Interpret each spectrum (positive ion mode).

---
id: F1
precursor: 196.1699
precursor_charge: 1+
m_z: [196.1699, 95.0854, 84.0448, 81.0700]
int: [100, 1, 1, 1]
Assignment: The ion is C12H22NO+. tR 4.4 min. CE 30.
Fragment ions: m/z 196.1699 precursor; m/z 95.0854 C7H11+; m/z 84.0448 C4H6NO+; m/z 81.0700 C6H9+

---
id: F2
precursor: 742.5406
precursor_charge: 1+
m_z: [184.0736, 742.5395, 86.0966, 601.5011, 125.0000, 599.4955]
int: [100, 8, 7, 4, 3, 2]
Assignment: The ion is C41H77NO8P+. Class: Glycerophospholipids. tR 4.4 min. CE 30.
Fragment ions: m/z 742.5395 precursor; m/z 184.0736 C5H15NO4P+; m/z 86.0966 C5H12N+

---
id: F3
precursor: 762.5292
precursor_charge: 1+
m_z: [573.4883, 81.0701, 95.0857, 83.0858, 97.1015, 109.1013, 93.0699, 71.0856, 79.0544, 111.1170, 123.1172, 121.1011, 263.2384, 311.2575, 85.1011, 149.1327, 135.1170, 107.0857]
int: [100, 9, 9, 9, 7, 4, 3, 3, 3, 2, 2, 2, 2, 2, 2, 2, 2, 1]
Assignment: Level 3: PG 34:3 | C40H73O10P | [M+NH4]+. Only the total of carbons and double bonds is known. tR 4.4 min. CE 30.
Fragment ions: m/z 573.4883 C37H65O4+; m/z 109.1013 C8H13+; m/z 97.1015 C7H13+; m/z 95.0857 C7H11+; m/z 83.0858 C6H11+; m/z 81.0701 C6H9+

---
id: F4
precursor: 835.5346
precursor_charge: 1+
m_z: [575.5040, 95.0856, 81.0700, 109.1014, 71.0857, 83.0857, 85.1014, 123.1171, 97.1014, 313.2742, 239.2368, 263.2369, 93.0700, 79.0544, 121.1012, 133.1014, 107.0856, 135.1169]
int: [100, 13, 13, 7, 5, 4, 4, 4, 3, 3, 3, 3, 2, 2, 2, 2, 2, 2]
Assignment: Likely formula C43H79O13P ([M+H]+, ion C43H80O13P+). tR 4.4 min. CE 30.
Fragment ions: m/z 575.5040 C37H67O4+; m/z 109.1014 C8H13+; m/z 95.0856 C7H11+; m/z 85.1014 C6H13+; m/z 83.0857 C6H11+; m/z 81.0700 C6H9+; m/z 71.0857 C5H11+

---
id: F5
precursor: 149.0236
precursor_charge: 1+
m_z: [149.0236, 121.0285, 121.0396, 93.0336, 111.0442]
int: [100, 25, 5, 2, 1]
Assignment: The ion is C8H5O3+. tR 4.4 min. CE 30.
Fragment ions: m/z 149.0236 precursor; m/z 121.0285 C7H5O2+ loss of CO; m/z 93.0336 C6H5O+ loss of C2O2

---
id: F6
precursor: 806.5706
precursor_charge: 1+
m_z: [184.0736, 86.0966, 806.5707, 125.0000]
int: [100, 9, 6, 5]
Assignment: Lipid PC 38:6 (C46H80NO8P, [M+H]+); chains and positions are not fixed. tR 4.4 min. CE 30.
Fragment ions: m/z 806.5707 precursor; m/z 184.0736 C5H15NO4P+; m/z 125.0000 C2H6O4P+; m/z 86.0966 C5H12N+

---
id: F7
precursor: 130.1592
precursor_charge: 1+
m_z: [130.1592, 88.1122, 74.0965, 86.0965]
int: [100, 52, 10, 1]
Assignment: The ion is C8H20N+. tR 4.4 min. CE 30.
Fragment ions: m/z 130.1592 precursor; m/z 88.1122 C5H14N+ loss of C3H6; m/z 74.0965 C4H12N+ loss of C4H8

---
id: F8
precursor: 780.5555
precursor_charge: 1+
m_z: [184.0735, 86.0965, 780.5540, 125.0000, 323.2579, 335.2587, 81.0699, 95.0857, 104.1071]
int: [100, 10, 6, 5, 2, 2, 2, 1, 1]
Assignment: [M+H]+ of PC 36:5, C44H78NO8P (rule-based lipid annotation). Sum composition; the individual chains are not resolved. tR 4.4 min. CE 30.
Fragment ions: m/z 780.5540 precursor; m/z 184.0735 C5H15NO4P+; m/z 125.0000 C2H6O4P+; m/z 86.0965 C5H12N+

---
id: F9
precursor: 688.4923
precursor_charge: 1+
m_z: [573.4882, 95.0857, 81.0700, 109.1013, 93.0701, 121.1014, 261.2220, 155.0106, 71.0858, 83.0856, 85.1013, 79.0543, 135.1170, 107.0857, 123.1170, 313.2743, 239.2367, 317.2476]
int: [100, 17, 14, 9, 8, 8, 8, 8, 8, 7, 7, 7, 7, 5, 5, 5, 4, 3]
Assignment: The ion is C37H71NO8P+. tR 4.4 min. CE 30.
Fragment ions: m/z 313.2743 C19H37O3+; m/z 261.2220 C18H29O+; m/z 239.2367 C16H31O+; m/z 155.0106 C3H8O5P+; m/z 135.1170 C10H15+; m/z 123.1170 C9H15+; m/z 109.1013 C8H13+; m/z 107.0857 C8H11+; m/z 95.0857 C7H11+; m/z 93.0701 C7H9+; m/z 85.1013 C6H13+; m/z 83.0856 C6H11+; m/z 81.0700 C6H9+; m/z 79.0543 C6H7+; m/z 71.0858 C5H11+

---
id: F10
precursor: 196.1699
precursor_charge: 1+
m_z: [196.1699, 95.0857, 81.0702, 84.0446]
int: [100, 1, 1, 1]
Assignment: The ion is C12H22NO+. tR 4.4 min. CE 30.
Fragment ions: m/z 196.1699 precursor; m/z 95.0857 C7H11+; m/z 84.0446 C4H6NO+; m/z 81.0702 C6H9+

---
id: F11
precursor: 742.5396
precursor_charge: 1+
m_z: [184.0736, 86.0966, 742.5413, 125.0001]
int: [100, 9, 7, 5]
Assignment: Likely formula C41H76NO8P ([M+H]+, ion C41H77NO8P+). tR 4.4 min. CE 30.
Fragment ions: m/z 742.5413 precursor; m/z 184.0736 C5H15NO4P+; m/z 125.0001 C2H6O4P+; m/z 86.0966 C5H12N+

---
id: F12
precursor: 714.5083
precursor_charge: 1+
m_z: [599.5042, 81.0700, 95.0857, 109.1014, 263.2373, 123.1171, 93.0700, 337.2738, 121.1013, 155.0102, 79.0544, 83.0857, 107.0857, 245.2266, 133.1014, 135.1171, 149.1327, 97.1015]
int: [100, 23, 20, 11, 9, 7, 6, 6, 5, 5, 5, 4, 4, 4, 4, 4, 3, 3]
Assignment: The ion is C39H73NO8P+. tR 4.4 min. CE 30.
Fragment ions: m/z 337.2738 C21H37O3+; m/z 263.2373 C18H31O+; m/z 245.2266 C18H29+; m/z 155.0102 C3H8O5P+; m/z 123.1171 C9H15+; m/z 109.1014 C8H13+; m/z 107.0857 C8H11+; m/z 95.0857 C7H11+; m/z 93.0700 C7H9+; m/z 83.0857 C6H11+; m/z 81.0700 C6H9+; m/z 79.0544 C6H7+

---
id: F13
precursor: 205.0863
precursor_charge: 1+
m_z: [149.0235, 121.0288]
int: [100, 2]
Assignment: The ion is C12H13O3+. tR 4.4 min. CE 30.
Fragment ions: m/z 149.0235 C8H5O3+ loss of C4H8

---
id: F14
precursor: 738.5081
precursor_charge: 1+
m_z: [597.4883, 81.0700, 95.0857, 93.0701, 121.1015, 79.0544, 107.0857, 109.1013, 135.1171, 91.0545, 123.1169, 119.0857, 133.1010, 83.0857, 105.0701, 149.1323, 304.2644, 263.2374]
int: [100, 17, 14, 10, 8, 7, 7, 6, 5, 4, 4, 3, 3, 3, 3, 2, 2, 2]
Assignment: Level 3: PE 36:5 | C41H72NO8P | [M+H]+. tR 4.4 min. CE 30.
Fragment ions: m/z 597.4883 C39H65O4+; m/z 135.1171 C10H15+; m/z 109.1013 C8H13+; m/z 107.0857 C8H11+; m/z 95.0857 C7H11+; m/z 93.0701 C7H9+; m/z 81.0700 C6H9+; m/z 79.0544 C6H7+

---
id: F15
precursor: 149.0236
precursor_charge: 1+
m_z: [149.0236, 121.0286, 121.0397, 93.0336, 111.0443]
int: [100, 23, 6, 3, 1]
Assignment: The ion is C8H5O3+. tR 4.4 min. CE 30.
Fragment ions: m/z 149.0236 precursor; m/z 121.0286 C7H5O2+ loss of CO; m/z 93.0336 C6H5O+ loss of C2O2

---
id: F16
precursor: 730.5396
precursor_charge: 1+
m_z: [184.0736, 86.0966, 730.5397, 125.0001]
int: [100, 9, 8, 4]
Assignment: The ion is C40H77NO8P+. tR 4.4 min. CE 30.
Fragment ions: m/z 730.5397 precursor; m/z 184.0736 C5H15NO4P+; m/z 125.0001 C2H6O4P+; m/z 86.0966 C5H12N+

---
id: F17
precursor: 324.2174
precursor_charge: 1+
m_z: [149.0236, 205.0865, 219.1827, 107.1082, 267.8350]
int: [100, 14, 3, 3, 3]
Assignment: The ion is C18H30NO4+. tR 4.4 min. CE 30.
Candidates for C18H26O4 [M+NH4]+, with the chance of each: Dipentyl phthalate, CCCCCOC(=O)c1ccccc1C(=O)OCCCCC (0.10); none of these (0.90)
Fragment ions: m/z 149.0236 C8H5O3+

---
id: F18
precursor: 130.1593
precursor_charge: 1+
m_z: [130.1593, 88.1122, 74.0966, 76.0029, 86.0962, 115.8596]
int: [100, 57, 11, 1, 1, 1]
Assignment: The ion is C8H20N+. tR 4.4 min. CE 30.
Fragment ions: m/z 130.1593 precursor; m/z 88.1122 C5H14N+ loss of C3H6; m/z 74.0966 C4H12N+ loss of C4H8

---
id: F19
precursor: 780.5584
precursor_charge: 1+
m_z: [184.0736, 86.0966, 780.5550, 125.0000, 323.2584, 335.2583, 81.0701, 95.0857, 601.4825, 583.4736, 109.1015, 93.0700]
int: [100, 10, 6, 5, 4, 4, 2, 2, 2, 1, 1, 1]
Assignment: Likely formula C44H78NO8P ([M+H]+, ion C44H79NO8P+). tR 4.4 min. CE 30.
Fragment ions: m/z 780.5550 precursor; m/z 184.0736 C5H15NO4P+; m/z 125.0000 C2H6O4P+; m/z 86.0966 C5H12N+

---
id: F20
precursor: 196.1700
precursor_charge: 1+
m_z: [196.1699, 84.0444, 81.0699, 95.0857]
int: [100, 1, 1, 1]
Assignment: The ion is C12H22NO+. tR 4.4 min. CE 30.
Fragment ions: m/z 196.1699 precursor; m/z 95.0857 C7H11+; m/z 84.0444 C4H6NO+; m/z 81.0699 C6H9+

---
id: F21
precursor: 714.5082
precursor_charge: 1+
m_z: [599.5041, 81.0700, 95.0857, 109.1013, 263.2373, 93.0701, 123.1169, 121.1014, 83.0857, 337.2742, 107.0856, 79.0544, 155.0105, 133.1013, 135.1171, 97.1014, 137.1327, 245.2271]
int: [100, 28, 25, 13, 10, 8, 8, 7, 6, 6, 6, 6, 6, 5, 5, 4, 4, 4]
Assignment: The ion is C39H73NO8P+. tR 4.4 min. CE 30.
Fragment ions: m/z 337.2742 C21H37O3+; m/z 263.2373 C18H31O+; m/z 155.0105 C3H8O5P+; m/z 137.1327 C10H17+; m/z 135.1171 C10H15+; m/z 133.1013 C10H13+; m/z 123.1169 C9H15+; m/z 109.1013 C8H13+; m/z 107.0856 C8H11+; m/z 97.1014 C7H13+; m/z 95.0857 C7H11+; m/z 93.0701 C7H9+; m/z 83.0857 C6H11+; m/z 81.0700 C6H9+; m/z 79.0544 C6H7+

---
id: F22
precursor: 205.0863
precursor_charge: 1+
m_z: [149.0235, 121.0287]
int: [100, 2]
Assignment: The ion is C12H13O3+. tR 4.5 min. CE 30.
Fragment ions: m/z 149.0235 C8H5O3+ loss of C4H8

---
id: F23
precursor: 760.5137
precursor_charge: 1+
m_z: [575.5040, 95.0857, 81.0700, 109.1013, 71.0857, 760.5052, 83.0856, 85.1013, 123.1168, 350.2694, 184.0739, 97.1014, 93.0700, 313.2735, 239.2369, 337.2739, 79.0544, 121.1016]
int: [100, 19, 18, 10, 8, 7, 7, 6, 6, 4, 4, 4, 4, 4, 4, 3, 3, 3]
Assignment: [M+H]+ of PS 34:2, C40H74NO10P (rule-based lipid annotation). Only the total of carbons and double bonds is known. tR 4.5 min. CE 30.
Fragment ions: m/z 760.5052 precursor; m/z 575.5040 C37H67O4+; m/z 350.2694 C21H36NO3+; m/z 123.1168 C9H15+; m/z 109.1013 C8H13+; m/z 97.1014 C7H13+; m/z 95.0857 C7H11+; m/z 93.0700 C7H9+; m/z 85.1013 C6H13+; m/z 83.0856 C6H11+; m/z 81.0700 C6H9+; m/z 71.0857 C5H11+

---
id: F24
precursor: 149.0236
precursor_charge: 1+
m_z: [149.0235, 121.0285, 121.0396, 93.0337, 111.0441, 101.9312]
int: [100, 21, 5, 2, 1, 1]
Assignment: The ion is C8H5O3+. tR 4.5 min. CE 30.
Fragment ions: m/z 149.0235 precursor; m/z 121.0285 C7H5O2+ loss of CO; m/z 93.0337 C6H5O+ loss of C2O2

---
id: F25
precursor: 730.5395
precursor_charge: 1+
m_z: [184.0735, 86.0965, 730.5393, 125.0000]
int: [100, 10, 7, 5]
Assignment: The ion is C40H77NO8P+. tR 4.5 min. CE 30.
Fragment ions: m/z 730.5393 precursor; m/z 184.0735 C5H15NO4P+; m/z 125.0000 C2H6O4P+; m/z 86.0965 C5H12N+

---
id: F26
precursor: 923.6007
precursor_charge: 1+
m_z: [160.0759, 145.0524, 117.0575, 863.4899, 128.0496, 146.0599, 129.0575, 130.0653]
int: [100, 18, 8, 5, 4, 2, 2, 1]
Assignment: No annotation. tR 4.5 min. CE 30.

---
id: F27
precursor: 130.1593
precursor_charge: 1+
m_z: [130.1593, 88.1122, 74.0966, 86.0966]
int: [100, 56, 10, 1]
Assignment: The ion is C8H20N+. tR 4.5 min. CE 30.
Fragment ions: m/z 130.1593 precursor; m/z 88.1122 C5H14N+ loss of C3H6; m/z 74.0966 C4H12N+ loss of C4H8

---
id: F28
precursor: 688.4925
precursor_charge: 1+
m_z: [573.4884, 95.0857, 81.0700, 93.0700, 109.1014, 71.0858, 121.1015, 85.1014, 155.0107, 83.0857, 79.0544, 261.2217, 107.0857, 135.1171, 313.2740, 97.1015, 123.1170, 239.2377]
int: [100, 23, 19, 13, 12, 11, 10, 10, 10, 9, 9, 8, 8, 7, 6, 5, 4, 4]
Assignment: The ion is C37H71NO8P+. tR 4.5 min. CE 30.
Fragment ions: m/z 313.2740 C19H37O3+; m/z 261.2217 C18H29O+; m/z 239.2377 C16H31O+; m/z 155.0107 C3H8O5P+; m/z 135.1171 C10H15+; m/z 123.1170 C9H15+; m/z 109.1014 C8H13+; m/z 107.0857 C8H11+; m/z 97.1015 C7H13+; m/z 95.0857 C7H11+; m/z 93.0700 C7H9+; m/z 85.1014 C6H13+; m/z 83.0857 C6H11+; m/z 81.0700 C6H9+; m/z 79.0544 C6H7+; m/z 71.0858 C5H11+

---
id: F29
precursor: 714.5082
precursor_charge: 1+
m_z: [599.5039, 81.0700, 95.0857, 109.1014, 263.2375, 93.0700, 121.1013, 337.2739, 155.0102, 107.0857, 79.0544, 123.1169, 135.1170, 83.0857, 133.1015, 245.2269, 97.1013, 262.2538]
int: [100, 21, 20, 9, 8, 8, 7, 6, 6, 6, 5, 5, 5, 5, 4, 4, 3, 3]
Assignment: The ion is C39H73NO8P+. Class: Glycerophospholipids. tR 4.5 min. CE 30.
Fragment ions: m/z 337.2739 C21H37O3+; m/z 263.2375 C18H31O+; m/z 155.0102 C3H8O5P+; m/z 135.1170 C10H15+; m/z 123.1169 C9H15+; m/z 109.1014 C8H13+; m/z 107.0857 C8H11+; m/z 95.0857 C7H11+; m/z 93.0700 C7H9+; m/z 83.0857 C6H11+; m/z 81.0700 C6H9+; m/z 79.0544 C6H7+

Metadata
Species: Arabidopsis thaliana
Acquired on: Thermo Q Exactive HF hybrid Orbitrap
Material: plant tissue
Method: lipidomics, CSH C18, positive mode
Study: Arabidopsis Nit1 knockout metabolomics
